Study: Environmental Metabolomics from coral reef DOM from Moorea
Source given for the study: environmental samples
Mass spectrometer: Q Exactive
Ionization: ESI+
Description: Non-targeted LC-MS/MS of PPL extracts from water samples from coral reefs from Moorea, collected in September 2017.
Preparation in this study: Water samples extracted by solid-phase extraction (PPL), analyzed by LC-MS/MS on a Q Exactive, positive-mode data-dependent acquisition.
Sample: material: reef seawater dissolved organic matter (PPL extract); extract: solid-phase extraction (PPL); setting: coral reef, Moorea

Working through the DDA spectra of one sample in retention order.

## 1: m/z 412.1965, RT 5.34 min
99.0441 36 C5H7O2+
120.0809 44
271.1330 31 C17H19O3+
285.1485 33 C18H21O3+
313.1432 40 C19H21O4+
317.1386 31 C18H21O5+
331.1540 65 C19H23O5+
341.1382 27 C20H21O5+
349.1273 27
349.1651 46 C19H25O6+
359.1488 71 C20H23O6+
377.1211 36
377.1597 100 C20H25O7+
395.1751 59
Result: The ion is C20H30NO8+.

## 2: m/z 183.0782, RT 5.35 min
98.9841 100 H4O4P+
127.0154 42 C2H8O4P+
155.0467 14 C4H12O4P+
183.0781 2 precursor
Result: Best structure, with high confidence: Triethyl phosphate, CCOP(=O)(OCC)OCC (C6H15O4P, [M+H]+). Class: Organic phosphoric acids and derivatives.
Chance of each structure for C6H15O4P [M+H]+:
Triethyl phosphate, CCOP(=O)(OCC)OCC: 0.98
something else: 0.02

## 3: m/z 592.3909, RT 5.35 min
81.0700 6
87.0442 13 C4H7O2+
89.0598 100 C4H9O2+
99.0805 26
113.0961 3
131.0703 4 C6H11O3+
133.0860 75 C6H13O3+
143.1068 6
177.1122 20 C8H17O4+
195.1228 4
231.1591 4
239.1490 6
283.1748 5
575.3639 21 C26H55O13+
Result: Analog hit: dodecaethylene glycol | OCCOCCOCCOCCOCCOCCOCCOCCOCCOCCOCCOCCO | [M+NH4]+ | delta +28.0313 | +C2H4. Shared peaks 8, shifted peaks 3. So [M+NH4]+ of C26H54O13. Treat the relationship as a lead only.

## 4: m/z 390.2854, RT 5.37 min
85.0286 100 C4H5O2+
86.0965 14 C5H12N+
95.0857 14 C7H11+
111.1168 13 C8H15+
145.0497 12 C6H9O4+
277.1076 12
295.1175 14
309.1323 14
313.1273 10
323.1122 14
327.1426 12
337.1279 12
341.1225 12
355.1378 15
Result: [M+H]+ of CAR 13:0;O2, C20H39NO6 (rule-based lipid annotation). Only the carbons, unsaturation and extra oxygens of the chain are known.

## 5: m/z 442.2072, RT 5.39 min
283.1329 32 C18H19O3+
287.1278 34
329.1381 33 C19H21O5+
343.1542 55 C20H23O5+
347.1495 43 C19H23O6+
361.1275 47 C19H21O7+
361.1652 65 C20H25O6+
371.1487 41 C21H23O6+
379.1349 38
389.1609 85
407.1312 54
407.1707 100 C21H27O8+
425.1414 34
425.1921 38
Result: Ion C21H32NO9+, likely [M+NH4]+ of C21H28O9; structure open.

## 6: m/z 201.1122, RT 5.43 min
81.0701 8 C6H9+
83.0493 5 C5H7O+
95.0856 26 C7H11+
97.0649 6 C6H9O+
111.0441 18 C6H7O2+
115.0754 8 C6H11O2+
123.0805 61 C8H11O+
129.0547 11 C6H9O3+
133.0648 5 C9H9O+
141.0910 12 C8H13O2+
151.0755 100 C9H11O2+
155.1067 18 C9H15O2+
169.0862 9 C9H13O3+
201.1116 7 precursor
Result: The ion is C10H17O4+.

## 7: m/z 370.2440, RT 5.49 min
83.0493 6 C5H7O+
89.0598 69 C4H9O2+
101.0597 14 C5H9O2+
115.0754 100 C6H11O2+
127.0754 59 C7H11O2+
133.0859 70 C6H13O3+
145.0860 4
177.1122 10 C8H17O4+
221.1383 7 C10H21O5+
233.1378 3
321.1908 38 C15H29O7+
335.1484 6
353.1595 3
353.2164 3
Result: Ion C16H36NO8+, likely [M+NH4]+ of C16H32O8; structure open.

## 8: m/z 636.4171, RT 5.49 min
81.0701 9 C6H9+
87.0442 17 C4H7O2+
89.0598 100 C4H9O2+
99.0805 26 C6H11O+
131.0704 5 C6H11O3+
133.0860 74 C6H13O3+
143.1068 9 C8H15O2+
177.1123 21 C8H17O4+
182.1653 13
187.1328 7 C10H19O3+
200.1757 16
239.1493 6 C10H23O6+
283.1752 6 C12H27O7+
619.3909 15 C28H59O14+
Result: Ion C28H62NO14+, likely [M+NH4]+ of C28H58O14; structure open.

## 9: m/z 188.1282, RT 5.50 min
88.1122 35 C5H14N+
101.0234 6 C4H5O3+
111.0442 2
114.0548 2
114.0914 66 C6H12NO+
119.0339 11
128.0706 4 C6H10NO2+
128.1072 3 C7H14NO+
128.1433 3
146.0813 3 C6H12NO3+
156.1020 25 C8H14NO2+
170.1175 4 C9H16NO2+
174.1126 61 C8H16NO3+
188.1282 100 precursor
Result: Ion C9H18NO3+, likely [M+H]+ of C9H17NO3; structure open.
Chance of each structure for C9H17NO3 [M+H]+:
methyl 3-(3-methylbutylamino)-3-oxopropanoate, COC(=O)CC(=O)NCCC(C)C: 0.11
something else: 0.89

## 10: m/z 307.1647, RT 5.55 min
84.0445 22 C4H6NO+
105.0699 48 C8H9+
116.0706 4
122.0964 34 C8H12N+
144.0655 100 C6H10NO3+
186.0761 13 C8H12NO4+
187.1231 12 C12H15N2+
188.1069 68 C12H14NO+
205.1337 9 C12H17N2O+
233.1286 6 C13H17N2O2+
247.1441 36 C14H19N2O2+
248.1280 8 C14H18NO3+
275.1387 7 C15H19N2O3+
307.1654 7 precursor
Result: Ion C16H23N2O4+, likely [M+H]+ of C16H22N2O4; structure open. Class: Carboxylic acids and derivatives.
Chance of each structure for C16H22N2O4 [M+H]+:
COC(=O)C(CCC(=O)NCCc1ccccc1)NC(C)=O (in silico): 0.21
something else: 0.79

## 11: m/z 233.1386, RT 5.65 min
83.0493 12 C5H7O+
86.9900 2
97.0649 14 C6H9O+
101.0598 9 C5H9O2+
111.0441 87 C6H7O2+
115.0754 78 C6H11O2+
119.0162 5
129.0547 50 C6H9O3+
143.0704 71 C7H11O3+
147.0653 4 C6H11O4+
161.0810 100 C7H13O4+
Result: Ion C11H21O5+, likely [M+H]+ of C11H20O5; structure open.
Chance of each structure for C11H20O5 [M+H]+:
6-O-(4-hydroxybutyl) 1-O-methyl hexanedioate, COC(=O)CCCCC(=O)OCCCCO: 0.24
7-(4-hydroxybutoxy)-7-oxoheptanoic acid, O=C(O)CCCCCC(=O)OCCCCO: 0.16
neopentyl glycol adipate, CC(C)(CO)COC(=O)CCCCC(=O)O: 0.03
something else: 0.57

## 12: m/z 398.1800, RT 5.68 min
117.0546 32 C5H9O3+
187.0966 29 C9H15O4+
289.1432 27 C17H21O4+
299.1274 32 C18H19O4+
299.1639 29
303.1219 34
317.1383 54 C18H21O5+
335.1487 62 C18H23O6+
345.1330 44 C19H21O6+
345.1700 48
349.1281 29 C18H21O7+
363.1434 100 C19H23O7+
363.1813 55
381.1538 70 C19H25O8+
Result: Ion C19H28NO8+, likely [M+NH4]+ of C19H24O8; structure open.

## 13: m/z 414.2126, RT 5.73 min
89.0599 70 C4H9O2+
115.0755 51 C6H11O2+
127.0756 48 C7H11O2+
133.0861 43 C6H13O3+
315.1595 55 C19H23O4+
319.1539 44 C18H23O5+
333.1329 56 C18H21O6+
333.1703 60 C19H25O5+
351.1439 59 C18H23O7+
361.1272 45
361.1653 70 C20H25O6+
379.1375 74
379.1757 100 C20H27O7+
397.1440 47
Result: Ion C20H32NO8+, likely [M+NH4]+ of C20H28O8; structure open.

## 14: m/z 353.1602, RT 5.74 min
159.1170 32 C12H15+
173.0967 35 C12H13O+
187.1116 36 C13H15O+
215.1070 34 C14H15O2+
229.1227 53 C15H17O2+
243.1376 44 C16H19O2+
257.1172 33 C16H17O3+
271.1329 39 C17H19O3+
275.1280 46 C16H19O4+
289.1435 61 C17H21O4+
307.1548 34 C17H23O5+
317.1385 51 C18H21O5+
335.1492 62 C18H23O6+
353.1586 100 precursor
Result: Ion C18H25O7+, likely [M+H]+ of C18H24O7; structure open.

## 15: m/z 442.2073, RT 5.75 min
89.0598 25 C4H9O2+
103.0391 100 C4H7O3+
117.0546 31 C5H9O3+
120.0808 28
155.1066 31 C9H15O2+
174.1853 27 C10H24NO+
329.1384 31 C19H21O5+
343.1540 33 C20H23O5+
347.1492 35 C19H23O6+
361.1652 38 C20H25O6+
389.1588 51 C21H25O7+
393.1575 25
407.1302 25
407.1739 75
Result: The ion is C21H32NO9+.

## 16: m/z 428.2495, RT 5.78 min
89.0599 36 C4H9O2+
117.0548 55 C5H9O3+
127.0755 100 C7H11O2+
133.0861 22 C6H13O3+
155.1067 11 C9H15O2+
177.1126 12 C8H17O4+
287.1283 9
329.1385 9
333.1335 11
347.1494 14
365.1597 10
375.1442 14
393.1544 24
411.1631 13
Result: Ion C18H38NO10+, likely [M+NH4]+ of C18H34O10; structure open.

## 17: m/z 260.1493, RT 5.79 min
119.0855 4
147.0804 43 C10H11O+
165.0910 100 C10H13O2+
175.0754 4
193.0859 26 C11H13O3+
211.0965 44 C11H15O4+
225.1122 18 C12H17O4+
Result: The ion is C12H22NO5+.

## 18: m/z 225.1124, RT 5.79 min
91.0542 3
109.1012 3
119.0856 13 C9H11+
137.0598 5 C8H9O2+
137.0961 3
147.0805 89 C10H11O+
165.0911 100 C10H13O2+
175.0755 3
193.0860 5 C11H13O3+
211.0966 6 C11H15O4+
Result: The ion is C12H17O4+.

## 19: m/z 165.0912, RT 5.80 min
91.0543 11 C7H7+
105.0700 3
109.1014 3
117.0700 3
119.0857 37 C9H11+
123.0805 2
137.0600 2
137.0963 3
147.0806 100 C10H11O+
165.0913 36 precursor
Result: The ion is C10H13O2+.

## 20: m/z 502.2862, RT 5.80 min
87.0442 42 C4H7O2+
89.0598 23 C4H9O2+
99.0442 55 C5H7O2+
101.0599 6 C5H9O2+
107.0493 10 C7H7O+
115.0755 30 C6H11O2+
117.0548 100 C5H9O3+
131.0704 23 C6H11O3+
133.0862 18 C6H13O3+
137.0602 7 C8H9O2+
161.0813 11 C7H13O4+
175.0971 7 C8H15O4+
366.1709 6
502.2892 8 precursor
Result: Ion C21H44NO12+, likely [M+NH4]+ of C21H40O12; structure open.
Chance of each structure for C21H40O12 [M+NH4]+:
COC(=O)CCOCCOCCOCCOCCOCCOCCOCCOCCC(=O)O: 0.28
COC(=O)CCOCCOCCOCCOCCOCCOCCOCCOCC(=O)OC: 0.14
CC(=O)OCCOCCOCCOCCOCCOCCOCCOCCOCCC(=O)O: 0.06
something else: 0.52

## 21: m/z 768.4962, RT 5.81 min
81.0700 4 C6H9+
87.0442 19 C4H7O2+
89.0598 100 C4H9O2+
99.0806 18 C6H11O+
113.0960 3
131.0708 5 C6H11O3+
133.0861 70 C6H13O3+
143.1068 6 C8H15O2+
175.0964 3
177.1122 21 C8H17O4+
187.1331 3
221.1387 4
283.1763 3
751.4694 5 C34H71O17+
Result: Ion C34H74NO17+, likely [M+NH4]+ of C34H70O17; structure open. Class: Organooxygen compounds.
Chance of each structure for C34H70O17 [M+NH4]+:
CCC(CO)(COCCOCCOCCOCCOCCOCCOCCO)COCCOCCOCCOCCOCCOCCOCCO (in silico): 0.07
CCC(COCCOCCOCCOCCO)(COCCOCCOCCOCCOCCO)COCCOCCOCCOCCOCCO (in silico): 0.04
something else: 0.89

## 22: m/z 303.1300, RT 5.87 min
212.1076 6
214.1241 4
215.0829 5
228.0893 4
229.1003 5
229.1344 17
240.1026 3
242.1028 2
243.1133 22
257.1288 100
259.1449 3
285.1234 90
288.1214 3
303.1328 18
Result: Not annotated.

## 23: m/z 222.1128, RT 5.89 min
105.0700 86 C8H9+
122.0966 8 C8H12N+
130.0652 4
148.0759 100 C9H10NO+
190.0868 3
208.0971 10 C11H14NO3+
222.1127 23 precursor
Result: Ion C12H16NO3+, likely [M+H]+ of C12H15NO3; structure open. Class: Fatty Acyls.
Chance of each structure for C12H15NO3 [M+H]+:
methyl 3-oxo-3-(2-phenylethylamino)propanoate, COC(=O)CC(=O)NCCc1ccccc1: 0.18
O=C(O)CCC(=O)NCCc1ccccc1: 0.04
something else: 0.78

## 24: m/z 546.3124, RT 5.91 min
87.0443 50 C4H7O2+
89.0599 4
99.0442 48 C5H7O2+
115.0756 2
117.0547 100 C5H9O3+
131.0705 24 C6H11O3+
133.0861 3
161.0811 11 C7H13O4+
175.0968 6 C8H15O4+
546.3140 5 precursor
Result: Ion C23H48NO13+, likely [M+NH4]+ of C23H44O13; structure open. Class: Carboxylic acids and derivatives.
Chance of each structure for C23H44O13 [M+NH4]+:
COC(=O)CCOCCOCCOCCOCCOCCOCCOCCOCCOCCC(=O)O: 0.18
COC(=O)CCOCCOCCOCCOCCOCCOCCOCCOCCOCC(=O)OC: 0.06
something else: 0.76

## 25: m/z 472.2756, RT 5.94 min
89.0598 26 C4H9O2+
109.0650 10 C7H9O+
117.0547 75 C5H9O3+
127.0755 100 C7H11O2+
133.0861 16 C6H13O3+
331.1543 10
341.1394 10
359.1492 15
373.1649 12
377.1595 12
391.1778 13
419.1688 18
437.1849 17
472.2743 11 precursor
Result: Ion C20H42NO11+, likely [M+NH4]+ of C20H38O11; structure open.

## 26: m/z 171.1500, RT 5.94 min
79.0545 8 C6H7+
81.0701 5 C6H9+
83.0857 16 C6H11+
89.0711 70 C3H9N2O+
93.0700 26 C7H9+
95.0856 36 C7H11+
97.0649 72 C6H9O+
107.0856 29 C8H11+
109.1013 13 C8H13+
111.0442 3
111.0805 5 C7H11O+
135.1169 70
153.1276 20
171.1495 100 precursor
Result: Ion C9H19N2O+, likely [M+H]+ of C9H18N2O; structure open.

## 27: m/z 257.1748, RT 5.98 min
79.0544 23 C6H7+
95.0855 17 C7H11+
97.0648 22 C6H9O+
99.0805 20 C6H11O+
113.0597 17 C6H9O2+
119.0856 12 C9H11+
125.0597 12 C7H9O2+
127.1117 11 C8H15O+
137.0961 12 C9H13O+
155.1067 20 C9H15O2+
175.1482 20 C13H19+
193.1587 100 C13H21O+
221.1538 67 C14H21O2+
239.1642 27 C14H23O3+
Result: Ion C14H25O4+, likely [M+H]+ of C14H24O4; structure open.

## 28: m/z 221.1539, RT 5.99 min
79.0545 9 C6H7+
81.0337 10 C5H5O+
89.0599 21
95.0856 7 C7H11+
105.0700 11 C8H9+
119.0857 13 C9H11+
123.0805 11 C8H11O+
133.1013 8 C10H13+
137.0963 11 C9H13O+
147.0805 6 C10H11O+
161.1327 10 C12H17+
175.1483 9 C13H19+
193.1589 100 C13H21O+
221.1537 39 precursor
Result: The ion is C14H21O2+.

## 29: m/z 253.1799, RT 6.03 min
99.0805 18
105.0700 11 C8H9+
119.0856 14 C9H11+
123.0806 14 C8H11O+
133.1012 12 C10H13+
137.0960 12 C9H13O+
177.1275 37 C12H17O+
179.1430 14 C12H19O+
193.1588 33 C13H21O+
207.1380 17 C13H19O2+
217.1225 11
221.1538 100 C14H21O2+
235.1330 20
253.1785 26 precursor
Result: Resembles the [M+H]+ spectrum of Methyl jasmonate (CCC=CCC1C(=O)CCC1CC(=O)OC, m/z 225.1485); the precursor differs by +C2H4. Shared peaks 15, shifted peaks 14. Likely C15H24O3, observed as [M+H]+. The formula is firmer than the structure.

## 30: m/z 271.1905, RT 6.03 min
81.0701 18 C6H9+
85.1014 46 C6H13+
95.0856 20 C7H11+
97.0649 17 C6H9O+
111.0442 27 C6H7O2+
113.0962 62 C7H13O+
127.0755 14 C7H11O2+
129.0548 16 C6H9O3+
137.0599 13 C8H9O2+
155.1068 25 C9H15O2+
193.0863 13
193.1588 57 C13H21O+
221.1539 100 C14H21O2+
239.1638 15 C14H23O3+
Result: Ion C15H27O4+, likely [M+H]+ of C15H26O4; structure open.
